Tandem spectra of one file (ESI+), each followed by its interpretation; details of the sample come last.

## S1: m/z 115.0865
<peak mz="56.0500" i="334"/>(C3H6N+ (C2H5NO lost)) <peak mz="57.0339" i="25"/> <peak mz="59.0608" i="330"/>(C2H7N2+ (C3H4O lost)) <peak mz="60.0448" i="51"/>(C2H6NO+ (C3H5N lost)) <peak mz="70.0654" i="58"/>(C4H8N+ (CH3NO lost)) <peak mz="71.0294" i="59"/> <peak mz="72.0810" i="27"/> <peak mz="73.0763" i="999"/>(C3H9N2+ (C2H2O lost))
<peak mz="74.0603" i="147"/>(C3H8NO+ (C2H3N lost)) <peak mz="74.0795" i="22"/> <peak mz="74.0966" i="21"/> <peak mz="115.0867" i="102"/>(C5H11N2O+ precursor)
Interpretation: Likely formula C5H10N2O ([M+H]+, ion C5H11N2O+). Estimated probability 0.90. Retention time: 7.9 min.
Chance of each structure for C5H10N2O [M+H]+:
N-(1-aminopropylidene)acetamide, CCC(N)=NC(C)=O 11%
N-ethanimidoyl-N-methylacetamide, CC(=N)N(C)C(C)=O 5%
none of these 84%

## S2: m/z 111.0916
<peak mz="59.0608" i="6"/> <peak mz="69.0450" i="13"/>(C3H5N2+ (C3H6 lost)) <peak mz="70.0654" i="153"/>(C4H8N+ (C2H3N lost)) <peak mz="83.0604" i="9"/>(C4H7N2+ (C2H4 lost)) <peak mz="88.0043" i="44"/> <peak mz="89.0021" i="9"/> <peak mz="94.0652" i="7"/>(C6H8N+ (NH3 lost)) <peak mz="97.0095" i="20"/>
<peak mz="98.0071" i="5"/> <peak mz="111.0917" i="999"/>(C6H11N2+ precursor)
Interpretation: The ion is C6H11N2+. Estimated probability 1.00. Retention time: 7.9 min.

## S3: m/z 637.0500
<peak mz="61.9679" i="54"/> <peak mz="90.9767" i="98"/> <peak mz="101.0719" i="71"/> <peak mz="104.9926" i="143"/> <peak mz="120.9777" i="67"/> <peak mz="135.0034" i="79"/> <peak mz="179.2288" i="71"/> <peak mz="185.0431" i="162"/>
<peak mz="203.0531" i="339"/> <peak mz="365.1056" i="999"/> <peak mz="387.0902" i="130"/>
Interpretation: Not annotated. Retention time: 7.9 min.

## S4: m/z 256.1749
<peak mz="87.0440" i="32"/> <peak mz="89.0598" i="999"/>(C4H9O2+) <peak mz="120.9868" i="52"/> <peak mz="133.0859" i="776"/> <peak mz="166.8687" i="35"/> <peak mz="174.1035" i="40"/> <peak mz="177.1124" i="51"/>(C8H17O4+ (C2H9NO2 lost)) <peak mz="239.1486" i="652"/>(C10H23O6+ (NH3 lost))
Interpretation: C10H22O6, seen as [M+NH4]+; assigned to pentaethylene glycol, OCCOCCOCCOCCOCCO. Class: Organooxygen compounds. Estimated probability 0.91. Retention time: 7.9 min.
Chance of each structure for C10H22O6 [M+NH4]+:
pentaethylene glycol, OCCOCCOCCOCCOCCO 91%
none of these 9%

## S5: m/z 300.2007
<peak mz="87.0444" i="32"/> <peak mz="89.0598" i="999"/>(C4H9O2+) <peak mz="90.9765" i="35"/> <peak mz="133.0859" i="576"/> <peak mz="147.0141" i="23"/> <peak mz="177.1122" i="124"/> <peak mz="195.1222" i="31"/> <peak mz="283.1749" i="381"/>(C12H27O7+ (NH3 lost))
Interpretation: C12H26O7, seen as [M+NH4]+; assigned to Hexaethylene glycol, OCCOCCOCCOCCOCCOCCO. Class: Organooxygen compounds. Estimated probability 0.94. Retention time: 7.9 min.
Chance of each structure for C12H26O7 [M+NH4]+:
Hexaethylene glycol, OCCOCCOCCOCCOCCOCCO 94%
none of these 6%

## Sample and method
Source given for the study: environmental samples
MS platform: Q Exactive
Preparation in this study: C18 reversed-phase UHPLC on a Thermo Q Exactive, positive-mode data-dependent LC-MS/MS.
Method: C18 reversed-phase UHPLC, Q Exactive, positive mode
Project: EMP 500 Metabolomics
Tags: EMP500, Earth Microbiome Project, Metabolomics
